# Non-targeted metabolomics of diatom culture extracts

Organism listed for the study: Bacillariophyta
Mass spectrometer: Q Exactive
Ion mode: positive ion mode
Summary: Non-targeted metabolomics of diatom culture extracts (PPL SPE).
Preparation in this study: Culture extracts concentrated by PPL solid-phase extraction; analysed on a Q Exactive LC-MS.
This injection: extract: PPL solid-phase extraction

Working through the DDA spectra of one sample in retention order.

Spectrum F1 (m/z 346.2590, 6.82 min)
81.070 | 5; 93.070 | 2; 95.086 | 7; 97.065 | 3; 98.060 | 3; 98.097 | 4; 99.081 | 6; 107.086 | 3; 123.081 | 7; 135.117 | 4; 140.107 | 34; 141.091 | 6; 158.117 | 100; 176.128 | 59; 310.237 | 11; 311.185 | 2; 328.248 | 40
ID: Likely formula C18H35NO5 ([M+H]+, ion C18H36NO5+). Confidence 0.99.
Fragment ions: 81.070 C6H9+; 95.086 C7H11+; 99.081 C6H11O+; 135.117 C10H15+; 140.107 C8H14NO+; 141.091 C8H13O2+; 158.117 C8H16NO2+; 176.128 C8H18NO3+

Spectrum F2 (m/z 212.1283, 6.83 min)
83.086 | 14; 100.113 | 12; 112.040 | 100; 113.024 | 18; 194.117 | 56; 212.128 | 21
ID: Composition C11H18NO3+; not identified further. Confidence 1.00.
Fragment ions: 83.086 C6H11+; 100.113 C6H14N+; 112.040 C5H6NO2+; 113.024 C5H5O3+ (loss of C6H13N); 194.117 C11H16NO2+ (loss of H2O); 212.128 C11H18NO3+ (precursor)

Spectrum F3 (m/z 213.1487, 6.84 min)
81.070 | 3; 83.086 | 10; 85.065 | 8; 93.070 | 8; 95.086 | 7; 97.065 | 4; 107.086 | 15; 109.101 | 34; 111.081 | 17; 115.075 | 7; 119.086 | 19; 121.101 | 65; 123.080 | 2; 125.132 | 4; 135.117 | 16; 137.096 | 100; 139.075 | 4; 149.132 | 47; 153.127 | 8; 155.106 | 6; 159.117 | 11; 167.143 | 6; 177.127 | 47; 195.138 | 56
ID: Likely formula C12H20O3 ([M+H]+, ion C12H21O3+). Confidence 0.94.
Fragment ions: 83.086 C6H11+; 85.065 C5H9O+; 93.070 C7H9+; 95.086 C7H11+; 97.065 C6H9O+; 107.086 C8H11+; 109.101 C8H13+; 111.081 C7H11O+; 115.075 C6H11O2+ (loss of C6H10O); 119.086 C9H11+ (loss of C3H10O3); 125.132 C9H17+ (loss of C3H4O3); 135.117 C10H15+ (loss of C2H6O3); 137.096 C9H13O+ (loss of C3H8O2); 149.132 C11H17+ (loss of CH2O2 + H2O); 153.127 C10H17O+ (loss of C2H4O2); 155.106 C9H15O2+ (loss of C3H6O); 159.117 C12H15+ (loss of 3 H2O); 167.143 C11H19O+ (loss of CH2O2); 177.127 C12H17O+ (loss of 2 H2O); 195.138 C12H19O2+ (loss of H2O)

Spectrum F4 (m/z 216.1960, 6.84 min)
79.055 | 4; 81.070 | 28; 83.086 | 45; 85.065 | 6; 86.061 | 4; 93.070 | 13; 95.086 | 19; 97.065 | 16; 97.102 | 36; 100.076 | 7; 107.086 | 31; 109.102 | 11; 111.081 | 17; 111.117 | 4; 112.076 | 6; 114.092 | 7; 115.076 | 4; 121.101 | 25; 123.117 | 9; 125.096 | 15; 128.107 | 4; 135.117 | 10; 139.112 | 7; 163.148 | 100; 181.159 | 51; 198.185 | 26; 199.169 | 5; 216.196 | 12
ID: Composition C12H26NO2+; not identified further. Confidence 1.00.
Fragment ions: 81.070 C6H9+; 83.086 C6H11+; 85.065 C5H9O+; 86.061 C4H8NO+; 93.070 C7H9+; 95.086 C7H11+; 97.065 C6H9O+; 97.102 C7H13+; 100.076 C5H10NO+; 107.086 C8H11+; 109.102 C8H13+; 111.081 C7H11O+; 112.076 C6H10NO+; 114.092 C6H12NO+; 115.076 C6H11O2+; 123.117 C9H15+ (loss of C3H11NO2); 128.107 C7H14NO+ (loss of C5H12O); 135.117 C10H15+ (loss of C2H11NO2); 139.112 C9H15O+ (loss of C3H11NO); 163.148 C12H19+ (loss of 2 H2O + NH3); 181.159 C12H21O+ (loss of H2O + NH3); 198.185 C12H24NO+ (loss of H2O); 199.169 C12H23O2+ (loss of NH3); 216.196 C12H26NO2+ (precursor)

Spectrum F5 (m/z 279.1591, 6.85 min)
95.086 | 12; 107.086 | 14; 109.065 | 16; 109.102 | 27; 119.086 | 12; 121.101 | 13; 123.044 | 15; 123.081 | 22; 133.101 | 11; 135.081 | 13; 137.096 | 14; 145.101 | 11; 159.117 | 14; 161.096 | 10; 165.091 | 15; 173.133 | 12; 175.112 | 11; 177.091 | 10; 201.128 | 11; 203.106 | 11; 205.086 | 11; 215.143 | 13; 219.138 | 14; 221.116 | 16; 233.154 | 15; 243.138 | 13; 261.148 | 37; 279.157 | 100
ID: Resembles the [M+H-H2O]+ spectrum of artemisinin (CC1CCC2C(C)C(=O)OC3OC4(C)CCC1C32OO4, m/z 265.1434); the precursor differs by +CH2. That gives C16H23O4+. Reads as one more CH2 (methylated form or homolog). Treat the relationship as a lead only.
Fragment ions: 95.086 C7H11+; 107.086 C8H11+; 109.065 C7H9O+; 109.102 C8H13+; 119.086 C9H11+; 133.101 C10H13+; 135.081 C9H11O+; 137.096 C9H13O+; 145.101 C11H13+; 159.117 C12H15+; 161.096 C11H13O+; 165.091 C10H13O2+; 173.133 C13H17+; 175.112 C12H15O+; 177.091 C11H13O2+; 201.128 C14H17O+ (loss of C2H6O3); 215.143 C15H19O+ (loss of CH2O2 + H2O); 219.138 C14H19O2+ (loss of C2H4O2); 233.154 C15H21O2+ (loss of CH2O2); 243.138 C16H19O2+ (loss of 2 H2O); 261.148 C16H21O3+ (loss of H2O); 279.157 C16H23O4+ (precursor)

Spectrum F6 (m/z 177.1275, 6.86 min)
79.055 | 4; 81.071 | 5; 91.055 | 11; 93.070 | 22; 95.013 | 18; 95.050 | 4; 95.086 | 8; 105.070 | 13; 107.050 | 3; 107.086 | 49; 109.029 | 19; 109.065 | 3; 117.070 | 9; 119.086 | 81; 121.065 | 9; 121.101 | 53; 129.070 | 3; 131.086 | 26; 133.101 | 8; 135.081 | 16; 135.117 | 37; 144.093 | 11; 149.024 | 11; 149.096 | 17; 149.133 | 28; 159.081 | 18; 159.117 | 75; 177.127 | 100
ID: Composition C12H17O+; not identified further. Confidence 1.00.
Fragment ions: 79.055 C6H7+ (loss of C6H10O); 81.071 C6H9+ (loss of C6H8O); 91.055 C7H7+ (loss of C5H10O); 93.070 C7H9+ (loss of C5H8O); 95.050 C6H7O+ (loss of C6H10); 95.086 C7H11+ (loss of C5H6O); 105.070 C8H9+ (loss of C4H8O); 107.086 C8H11+ (loss of C4H6O); 109.065 C7H9O+ (loss of C5H8); 117.070 C9H9+ (loss of C3H8O); 119.086 C9H11+ (loss of C3H6O); 121.065 C8H9O+ (loss of C4H8); 131.086 C10H11+ (loss of C2H6O); 133.101 C10H13+ (loss of C2H4O); 135.081 C9H11O+ (loss of C3H6); 135.117 C10H15+ (loss of C2H2O); 144.093 C11H12+•; 149.096 C10H13O+ (loss of C2H4); 149.133 C11H17+ (loss of CO); 159.117 C12H15+ (loss of H2O); 177.127 C12H17O+ (precursor)

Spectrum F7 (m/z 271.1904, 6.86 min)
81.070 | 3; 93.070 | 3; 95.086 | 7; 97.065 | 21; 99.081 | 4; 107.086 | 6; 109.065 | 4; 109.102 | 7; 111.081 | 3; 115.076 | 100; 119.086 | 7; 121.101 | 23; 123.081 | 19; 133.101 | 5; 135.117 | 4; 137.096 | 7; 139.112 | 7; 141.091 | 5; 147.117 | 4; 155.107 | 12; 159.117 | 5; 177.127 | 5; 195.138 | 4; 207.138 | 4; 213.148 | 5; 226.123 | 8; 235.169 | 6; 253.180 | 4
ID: Likely formula C15H26O4 ([M+H]+, ion C15H27O4+). Confidence 0.85.
Fragment ions: 95.086 C7H11+; 97.065 C6H9O+; 99.081 C6H11O+; 107.086 C8H11+; 109.102 C8H13+; 115.076 C6H11O2+; 119.086 C9H11+; 133.101 C10H13+; 135.117 C10H15+; 137.096 C9H13O+; 139.112 C9H15O+; 141.091 C8H13O2+; 155.107 C9H15O2+; 159.117 C12H15+; 177.127 C12H17O+ (loss of C3H10O3); 235.169 C15H23O2+ (loss of 2 H2O); 253.180 C15H25O3+ (loss of H2O)

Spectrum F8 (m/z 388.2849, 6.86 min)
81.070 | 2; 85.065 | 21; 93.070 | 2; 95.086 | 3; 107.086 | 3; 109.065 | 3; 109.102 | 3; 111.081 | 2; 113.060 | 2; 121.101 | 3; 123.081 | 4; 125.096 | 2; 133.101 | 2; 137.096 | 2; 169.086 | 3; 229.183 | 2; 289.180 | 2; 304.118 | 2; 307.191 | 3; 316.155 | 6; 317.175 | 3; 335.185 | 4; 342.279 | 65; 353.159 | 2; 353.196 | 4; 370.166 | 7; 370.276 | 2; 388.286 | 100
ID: Composition C24H38NO3+; not identified further. Confidence 0.98.
Fragment ions: 85.065 C5H9O+; 95.086 C7H11+; 107.086 C8H11+; 109.065 C7H9O+; 169.086 C9H13O3+; 342.279 C23H36NO+ (loss of CH2O2); 388.286 C24H38NO3+ (precursor)

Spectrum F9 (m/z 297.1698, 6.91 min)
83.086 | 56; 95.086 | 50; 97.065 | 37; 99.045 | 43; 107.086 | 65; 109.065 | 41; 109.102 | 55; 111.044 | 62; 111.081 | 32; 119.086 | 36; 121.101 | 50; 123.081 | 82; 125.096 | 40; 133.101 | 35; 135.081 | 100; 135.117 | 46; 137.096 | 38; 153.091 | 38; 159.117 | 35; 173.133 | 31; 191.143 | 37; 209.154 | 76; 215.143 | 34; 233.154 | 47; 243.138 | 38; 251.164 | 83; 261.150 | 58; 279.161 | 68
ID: Composition C16H25O5+; not identified further. Confidence 0.99.
Fragment ions: 83.086 C6H11+; 95.086 C7H11+; 97.065 C6H9O+; 99.045 C5H7O2+; 107.086 C8H11+; 109.065 C7H9O+; 109.102 C8H13+; 111.044 C6H7O2+; 111.081 C7H11O+; 119.086 C9H11+; 125.096 C8H13O+; 133.101 C10H13+; 135.081 C9H11O+; 135.117 C10H15+; 137.096 C9H13O+; 153.091 C9H13O2+; 159.117 C12H15+; 173.133 C13H17+; 191.143 C13H19O+; 209.154 C13H21O2+ (loss of C3H4O3); 215.143 C15H19O+ (loss of CH6O4); 233.154 C15H21O2+ (loss of CH2O2 + H2O); 243.138 C16H19O2+ (loss of 3 H2O); 251.164 C15H23O3+ (loss of CH2O2); 261.150 C16H21O3+ (loss of 2 H2O); 279.161 C16H23O4+ (loss of H2O)

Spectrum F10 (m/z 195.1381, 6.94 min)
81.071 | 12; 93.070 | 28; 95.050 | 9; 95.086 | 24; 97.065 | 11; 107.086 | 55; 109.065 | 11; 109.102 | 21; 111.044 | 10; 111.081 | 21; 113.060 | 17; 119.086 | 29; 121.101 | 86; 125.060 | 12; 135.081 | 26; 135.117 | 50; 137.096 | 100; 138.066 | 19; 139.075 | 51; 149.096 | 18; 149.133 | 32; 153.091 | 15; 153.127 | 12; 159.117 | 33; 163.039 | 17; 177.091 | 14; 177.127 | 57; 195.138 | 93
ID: Composition C12H19O2+; not identified further. Confidence 1.00.
Fragment ions: 81.071 C6H9+; 93.070 C7H9+; 95.050 C6H7O+; 95.086 C7H11+; 97.065 C6H9O+ (loss of C6H10O); 107.086 C8H11+ (loss of C4H8O2); 109.065 C7H9O+ (loss of C5H10O); 109.102 C8H13+ (loss of C4H6O2); 111.044 C6H7O2+ (loss of C6H12); 111.081 C7H11O+ (loss of C5H8O); 113.060 C6H9O2+ (loss of C6H10); 119.086 C9H11+ (loss of C3H8O2); 125.060 C7H9O2+ (loss of C5H10); 135.081 C9H11O+ (loss of C3H8O); 135.117 C10H15+ (loss of C2H4O2); 137.096 C9H13O+ (loss of C3H6O); 139.075 C8H11O2+ (loss of C4H8); 149.096 C10H13O+ (loss of C2H6O); 149.133 C11H17+ (loss of CH2O2); 153.091 C9H13O2+ (loss of C3H6); 153.127 C10H17O+ (loss of C2H2O); 159.117 C12H15+ (loss of 2 H2O); 177.127 C12H17O+ (loss of H2O); 195.138 C12H19O2+ (precursor)

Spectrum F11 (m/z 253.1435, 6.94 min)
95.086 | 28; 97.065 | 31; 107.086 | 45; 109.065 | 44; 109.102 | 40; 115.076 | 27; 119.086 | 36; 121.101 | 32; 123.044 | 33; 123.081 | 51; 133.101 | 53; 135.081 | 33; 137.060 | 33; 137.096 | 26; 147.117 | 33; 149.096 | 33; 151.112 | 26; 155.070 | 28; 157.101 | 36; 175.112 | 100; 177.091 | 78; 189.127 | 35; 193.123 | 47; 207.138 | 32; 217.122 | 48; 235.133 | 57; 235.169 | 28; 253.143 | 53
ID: Composition C14H21O4+; not identified further. Confidence 1.00.
Fragment ions: 95.086 C7H11+; 97.065 C6H9O+; 107.086 C8H11+; 109.065 C7H9O+; 109.102 C8H13+; 115.076 C6H11O2+; 119.086 C9H11+; 123.044 C7H7O2+; 133.101 C10H13+; 135.081 C9H11O+; 137.060 C8H9O2+; 137.096 C9H13O+; 147.117 C11H15+; 149.096 C10H13O+; 151.112 C10H15O+; 155.070 C8H11O3+ (loss of C6H10O); 157.101 C12H13+ (loss of C2H8O4); 175.112 C12H15O+ (loss of C2H6O3); 177.091 C11H13O2+ (loss of C3H8O2); 189.127 C13H17O+ (loss of CH2O2 + H2O); 193.123 C12H17O2+ (loss of C2H4O2); 207.138 C13H19O2+ (loss of CH2O2); 217.122 C14H17O2+ (loss of 2 H2O); 235.133 C14H19O3+ (loss of H2O); 253.143 C14H21O4+ (precursor)

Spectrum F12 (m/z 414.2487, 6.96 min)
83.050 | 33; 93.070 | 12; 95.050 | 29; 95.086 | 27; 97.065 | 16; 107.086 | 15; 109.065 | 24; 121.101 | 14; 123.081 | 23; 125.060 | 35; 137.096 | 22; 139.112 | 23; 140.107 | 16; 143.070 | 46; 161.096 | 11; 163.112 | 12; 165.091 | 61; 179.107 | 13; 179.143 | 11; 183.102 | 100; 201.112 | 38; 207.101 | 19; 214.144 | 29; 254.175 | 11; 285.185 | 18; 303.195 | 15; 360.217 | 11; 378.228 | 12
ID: Likely formula C21H35NO7 ([M+H]+, ion C21H36NO7+). Confidence 0.90.
Fragment ions: 83.050 C5H7O+; 93.070 C7H9+; 95.050 C6H7O+; 95.086 C7H11+; 97.065 C6H9O+; 107.086 C8H11+; 109.065 C7H9O+; 125.060 C7H9O2+; 137.096 C9H13O+; 139.112 C9H15O+; 140.107 C8H14NO+; 143.070 C7H11O3+; 161.096 C11H13O+; 163.112 C11H15O+; 165.091 C10H13O2+; 179.107 C11H15O2+; 179.143 C12H19O+; 183.102 C10H15O3+; 201.112 C10H17O4+; 207.101 C12H15O3+; 214.144 C11H20NO3+; 378.228 C21H32NO5+ (loss of 2 H2O)

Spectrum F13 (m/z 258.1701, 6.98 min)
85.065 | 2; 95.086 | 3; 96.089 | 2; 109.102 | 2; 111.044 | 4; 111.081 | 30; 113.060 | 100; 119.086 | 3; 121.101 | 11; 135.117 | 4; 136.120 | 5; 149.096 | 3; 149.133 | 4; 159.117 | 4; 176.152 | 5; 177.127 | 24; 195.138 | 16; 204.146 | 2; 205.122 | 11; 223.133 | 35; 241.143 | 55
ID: Likely formula C13H20O4 ([M+NH4]+, ion C13H24NO4+). Class: Lactones. Confidence 0.97.
Fragment ions: 111.044 C6H7O2+; 111.081 C7H11O+; 113.060 C6H9O2+; 149.133 C11H17+; 177.127 C12H17O+ (loss of CH7NO3); 195.138 C12H19O2+ (loss of CH5NO2); 205.122 C13H17O2+ (loss of 2 H2O + NH3); 223.133 C13H19O3+ (loss of H2O + NH3); 241.143 C13H21O4+ (loss of NH3)

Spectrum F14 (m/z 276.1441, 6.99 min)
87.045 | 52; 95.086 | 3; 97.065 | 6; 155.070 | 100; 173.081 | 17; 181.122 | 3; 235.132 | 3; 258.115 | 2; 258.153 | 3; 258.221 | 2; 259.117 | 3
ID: Composition C12H22NO6+; not identified further. Confidence 1.00.
Fragment ions: 87.045 C4H7O2+; 97.065 C6H9O+; 155.070 C8H11O3+; 173.081 C8H13O4+

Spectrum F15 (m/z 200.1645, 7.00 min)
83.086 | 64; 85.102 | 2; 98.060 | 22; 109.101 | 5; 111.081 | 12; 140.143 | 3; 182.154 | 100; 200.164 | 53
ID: Composition C11H22NO2+; not identified further. Confidence 0.99.
Fragment ions: 83.086 C6H11+; 98.060 C5H8NO+; 109.101 C8H13+ (loss of C3H9NO2); 111.081 C7H11O+ (loss of C4H11NO); 182.154 C11H20NO+ (loss of H2O); 200.164 C11H22NO2+ (precursor)

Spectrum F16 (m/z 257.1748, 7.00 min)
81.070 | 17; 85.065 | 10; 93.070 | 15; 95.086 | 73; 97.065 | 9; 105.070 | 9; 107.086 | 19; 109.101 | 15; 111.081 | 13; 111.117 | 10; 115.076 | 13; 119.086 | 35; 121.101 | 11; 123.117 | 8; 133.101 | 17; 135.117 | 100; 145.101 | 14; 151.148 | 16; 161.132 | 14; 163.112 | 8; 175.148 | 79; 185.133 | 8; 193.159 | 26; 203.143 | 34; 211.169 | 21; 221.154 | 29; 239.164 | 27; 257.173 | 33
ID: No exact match. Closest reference: Dodecanedioic acid, O=C(O)CCCCCCCCCCC(=O)O ([M+H]+ 231.1591), shifted by +26.0157 (+C2H2). Likely C14H24O4, observed as [M+H]+. Likely change: C2H2 more (two carbons and a double bond). The formula is firmer than the structure.
Fragment ions: 81.070 C6H9+; 85.065 C5H9O+; 93.070 C7H9+; 95.086 C7H11+; 97.065 C6H9O+; 105.070 C8H9+; 107.086 C8H11+; 109.101 C8H13+; 111.081 C7H11O+; 115.076 C6H11O2+; 119.086 C9H11+; 123.117 C9H15+; 133.101 C10H13+; 135.117 C10H15+; 151.148 C11H19+; 161.132 C12H17+ (loss of C2H8O4); 175.148 C13H19+ (loss of CH6O4); 185.133 C14H17+ (loss of H8O4); 193.159 C13H21O+ (loss of CH2O2 + H2O); 203.143 C14H19O+ (loss of 3 H2O); 211.169 C13H23O2+ (loss of CH2O2); 221.154 C14H21O2+ (loss of 2 H2O); 239.164 C14H23O3+ (loss of H2O); 257.173 C14H25O4+ (precursor)

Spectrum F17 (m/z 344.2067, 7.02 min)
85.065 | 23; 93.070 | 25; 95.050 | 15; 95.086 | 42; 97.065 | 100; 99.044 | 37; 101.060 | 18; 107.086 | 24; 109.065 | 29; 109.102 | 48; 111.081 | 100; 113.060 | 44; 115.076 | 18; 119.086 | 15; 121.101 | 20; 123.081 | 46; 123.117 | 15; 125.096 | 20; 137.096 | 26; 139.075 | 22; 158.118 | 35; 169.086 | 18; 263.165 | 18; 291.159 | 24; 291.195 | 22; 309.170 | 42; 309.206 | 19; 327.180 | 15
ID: Composition C17H30NO6+; not identified further. Confidence 0.97.
Fragment ions: 85.065 C5H9O+; 93.070 C7H9+; 95.050 C6H7O+; 95.086 C7H11+; 97.065 C6H9O+; 99.044 C5H7O2+; 101.060 C5H9O2+; 107.086 C8H11+; 109.065 C7H9O+; 109.102 C8H13+; 111.081 C7H11O+; 113.060 C6H9O2+; 115.076 C6H11O2+; 119.086 C9H11+; 123.117 C9H15+; 125.096 C8H13O+; 137.096 C9H13O+; 139.075 C8H11O2+; 158.118 C8H16NO2+; 169.086 C9H13O3+; 263.165 C16H23O3+ (loss of CH7NO3); 291.159 C17H23O4+ (loss of 2 H2O + NH3); 309.170 C17H25O5+ (loss of H2O + NH3)

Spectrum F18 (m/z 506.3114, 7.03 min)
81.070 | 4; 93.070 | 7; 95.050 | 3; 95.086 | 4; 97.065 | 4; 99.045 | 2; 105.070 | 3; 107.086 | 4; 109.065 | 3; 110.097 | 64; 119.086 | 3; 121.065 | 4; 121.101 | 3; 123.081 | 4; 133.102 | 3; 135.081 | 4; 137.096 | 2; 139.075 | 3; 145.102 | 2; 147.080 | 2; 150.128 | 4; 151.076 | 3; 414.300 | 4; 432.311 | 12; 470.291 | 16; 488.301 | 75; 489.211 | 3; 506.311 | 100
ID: Ion formula probably C28H44NO7+. Confidence 0.86.
Fragment ions: 81.070 C6H9+; 93.070 C7H9+; 95.050 C6H7O+; 95.086 C7H11+; 97.065 C6H9O+; 105.070 C8H9+; 107.086 C8H11+; 109.065 C7H9O+; 110.097 C7H12N+; 121.065 C8H9O+; 135.081 C9H11O+; 150.128 C10H16N+; 470.291 C28H40NO5+ (loss of 2 H2O); 488.301 C28H42NO6+ (loss of H2O); 506.311 C28H44NO7+ (precursor)

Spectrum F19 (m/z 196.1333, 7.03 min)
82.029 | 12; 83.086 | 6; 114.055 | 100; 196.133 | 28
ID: Composition C11H18NO2+; not identified further. Confidence 0.99.
Fragment ions: 82.029 C4H4NO+; 83.086 C6H11+; 114.055 C5H8NO2+ (loss of C6H10); 196.133 C11H18NO2+ (precursor)

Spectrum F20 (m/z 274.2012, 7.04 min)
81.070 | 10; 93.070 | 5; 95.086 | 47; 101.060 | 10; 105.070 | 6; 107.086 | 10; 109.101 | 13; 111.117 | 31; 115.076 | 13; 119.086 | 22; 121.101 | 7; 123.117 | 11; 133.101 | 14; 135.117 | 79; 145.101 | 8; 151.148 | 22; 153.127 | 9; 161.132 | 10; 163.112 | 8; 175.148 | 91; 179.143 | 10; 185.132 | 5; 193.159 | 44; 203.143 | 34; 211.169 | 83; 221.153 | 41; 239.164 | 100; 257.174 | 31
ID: Likely formula C14H24O4 ([M+NH4]+, ion C14H28NO4+). Confidence 0.99.
Fragment ions: 81.070 C6H9+; 93.070 C7H9+; 95.086 C7H11+; 101.060 C5H9O2+; 105.070 C8H9+; 107.086 C8H11+; 109.101 C8H13+; 111.117 C8H15+; 115.076 C6H11O2+; 119.086 C9H11+; 123.117 C9H15+; 133.101 C10H13+; 135.117 C10H15+; 145.101 C11H13+; 151.148 C11H19+; 153.127 C10H17O+; 161.132 C12H17+; 163.112 C11H15O+; 175.148 C13H19+ (loss of CH9NO4); 179.143 C12H19O+ (loss of C2H9NO3); 185.132 C14H17+ (loss of H11NO4); 193.159 C13H21O+ (loss of CH7NO3); 203.143 C14H19O+ (loss of H9NO3); 211.169 C13H23O2+ (loss of CH5NO2); 221.153 C14H21O2+ (loss of 2 H2O + NH3); 239.164 C14H23O3+ (loss of H2O + NH3)

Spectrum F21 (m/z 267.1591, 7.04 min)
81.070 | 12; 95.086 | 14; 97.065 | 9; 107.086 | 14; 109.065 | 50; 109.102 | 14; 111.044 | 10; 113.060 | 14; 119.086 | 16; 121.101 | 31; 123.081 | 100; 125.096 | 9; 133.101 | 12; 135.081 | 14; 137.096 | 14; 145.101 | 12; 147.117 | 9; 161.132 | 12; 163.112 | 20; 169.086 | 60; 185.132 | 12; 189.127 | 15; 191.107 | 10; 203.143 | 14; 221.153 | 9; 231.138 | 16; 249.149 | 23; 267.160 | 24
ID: Composition C15H23O4+; not identified further. Confidence 1.00.
Fragment ions: 81.070 C6H9+; 95.086 C7H11+; 97.065 C6H9O+; 107.086 C8H11+; 109.065 C7H9O+; 109.102 C8H13+; 111.044 C6H7O2+; 113.060 C6H9O2+; 119.086 C9H11+; 125.096 C8H13O+; 133.101 C10H13+; 135.081 C9H11O+; 137.096 C9H13O+; 145.101 C11H13+; 147.117 C11H15+; 161.132 C12H17+; 163.112 C11H15O+; 169.086 C9H13O3+ (loss of C6H10O); 185.132 C14H17+ (loss of CH6O4); 189.127 C13H17O+ (loss of C2H6O3); 191.107 C12H15O2+ (loss of C3H8O2); 203.143 C14H19O+ (loss of CH2O2 + H2O); 221.153 C14H21O2+ (loss of CH2O2); 231.138 C15H19O2+ (loss of 2 H2O); 249.149 C15H21O3+ (loss of H2O); 267.160 C15H23O4+ (precursor)

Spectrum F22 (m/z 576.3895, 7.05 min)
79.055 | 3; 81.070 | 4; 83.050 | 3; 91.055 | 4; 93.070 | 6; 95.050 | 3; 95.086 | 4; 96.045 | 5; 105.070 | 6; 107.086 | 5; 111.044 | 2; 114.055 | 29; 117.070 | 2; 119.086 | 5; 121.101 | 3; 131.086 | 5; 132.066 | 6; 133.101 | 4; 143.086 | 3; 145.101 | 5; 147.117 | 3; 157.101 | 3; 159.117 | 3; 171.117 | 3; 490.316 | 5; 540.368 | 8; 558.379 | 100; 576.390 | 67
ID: Composition C33H54NO7+; not identified further. Confidence 1.00.
Fragment ions: 93.070 C7H9+; 96.045 C5H6NO+; 105.070 C8H9+; 107.086 C8H11+; 114.055 C5H8NO2+; 119.086 C9H11+; 131.086 C10H11+; 132.066 C5H10NO3+; 133.101 C10H13+; 145.101 C11H13+; 540.368 C33H50NO5+ (loss of 2 H2O); 558.379 C33H52NO6+ (loss of H2O); 576.390 C33H54NO7+ (precursor)
